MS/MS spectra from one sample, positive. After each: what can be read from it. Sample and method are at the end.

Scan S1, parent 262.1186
Very strong, over 50%:
203.0813 [C11H11N2O2+] 245.0918 [C13H13N2O3+]
Strong, 15 to 50%:
91.0547 130.0652 [C9H8N+] 175.0866 [C10H11N2O+]
Medium, 4 to 15%:
147.0914 157.0759 158.0602
Assignment: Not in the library, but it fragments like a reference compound (O=C(O)CNCc1c[nH]c2ccccc12) offset by +57.0215 = +C2H3NO. Formula C13H15N3O3, [M+H]+. The link is tentative. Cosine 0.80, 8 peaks. Elutes at 48 s.

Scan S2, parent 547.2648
Very strong, over 50%:
120.0809 [C8H10N+] 547.2619 [C24H35N8O7+ (precursor)]
Strong, 15 to 50%:
70.0659 [C4H8N+] 112.0872 [C5H10N3+] 230.0770 [C8H12N3O5+] 268.1404 530.2360 [C24H32N7O7+]
Medium, 4 to 15%:
72.0814 [C4H10N+] 84.0450 [C4H6NO+] 86.0971 [C5H12N+] 115.0871 [C5H11N2O+] 133.0608 [C4H9N2O3+] 159.1127 [C7H15N2O2+] 240.1446 [C9H22NO6+] 251.1131 [C10H19O7+] 286.1504 [C11H20N5O4+] 329.1449 [C13H21N4O6+] 458.2509 [C22H32N7O4+]
Assignment: Likely formula C24H34N8O7 ([M+H]+, ion C24H35N8O7+). Elutes at 49 s.
Ranked candidates for C24H34N8O7 [M+H]+: 0.22 N=C(N)NCCCC(NC(=O)C1CCC(=O)N1)C(=O)NC(Cc1ccccc1)C(=O)NC(CC(N)=O)C(=O)O (in silico); 0.78 not listed

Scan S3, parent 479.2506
Very strong, over 50%:
70.0659 [C4H8N+] 183.1491 [C10H19N2O+]
Strong, 15 to 50%:
86.0971 [C5H12N+] 136.0757 [C8H10NO+] 211.1440 [C11H19N2O2+] 479.2489 [C23H35N4O7+ (precursor)]
Medium, 4 to 15%:
269.1128 [C12H17N2O5+] 374.2063 [C20H28N3O4+]
Assignment: Likely formula C23H34N4O7 ([M+H]+, ion C23H35N4O7+). Likely class: Polypeptides. Elutes at 53 s.
Ranked candidates for C23H34N4O7 [M+H]+: 0.13 CCC(C)C(NC(=O)C1CCCN1)C(=O)NC(Cc1ccc(O)cc1)C(=O)NC(CO)C(=O)O (in silico); 0.09 CC(C)CC(NC(=O)C1CCCN1)C(=O)NC(Cc1ccc(O)cc1)C(=O)NC(CO)C(=O)O (in silico); 0.78 not listed

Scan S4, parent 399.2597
Very strong, over 50%:
70.0659 [C4H8N+] 187.1075 [C8H15N2O3+]
Strong, 15 to 50%:
72.0815 [C4H10N+] 86.0970 [C5H12N+]
Medium, 4 to 15%:
185.1645 [C10H21N2O+]
Assignment: Likely formula C19H34N4O5 ([M+H]+, ion C19H35N4O5+). Likely class: Polypeptides. Elutes at 53 s.
Ranked candidates for C19H34N4O5 [M+H]+: 0.06 CC(C)CC(N)C(=O)NC(C(=O)N1CCCC1C(=O)NC(C)C(=O)O)C(C)C (in silico); 0.04 CCC(C)C(N)C(=O)NC(C(=O)N1CCCC1C(=O)NC(C)C(=O)O)C(C)C (in silico); 0.04 CCC(C)C(NC(=O)C(N)C(C)C)C(=O)N1CCCC1C(=O)NC(C)C(=O)O (in silico); 0.86 not listed

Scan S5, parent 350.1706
Very strong, over 50%:
72.0815 [C4H10N+] 120.0809 [C8H10N+] 350.1706 [C17H24N3O5+ (precursor)]
Strong, 15 to 50%:
234.0758 [C12H12NO4+] 333.1434
Medium, 4 to 15%:
70.0659 [C4H8N+] 71.0136 [C3H3O2+] 89.0236 [C3H5O3+] 89.1078 [C4H13N2+] 91.0547 [C7H7+] 119.0492 [C8H7O+] 146.0600 [C9H8NO+] 203.0813 [C11H11N2O2+]
Assignment: Ion formula C17H24N3O5+; adduct and structure open. Likely class: Carboxylic acids and derivatives. Elutes at 54 s.

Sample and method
Instrument: Orbitrap
Run type: pooled QC
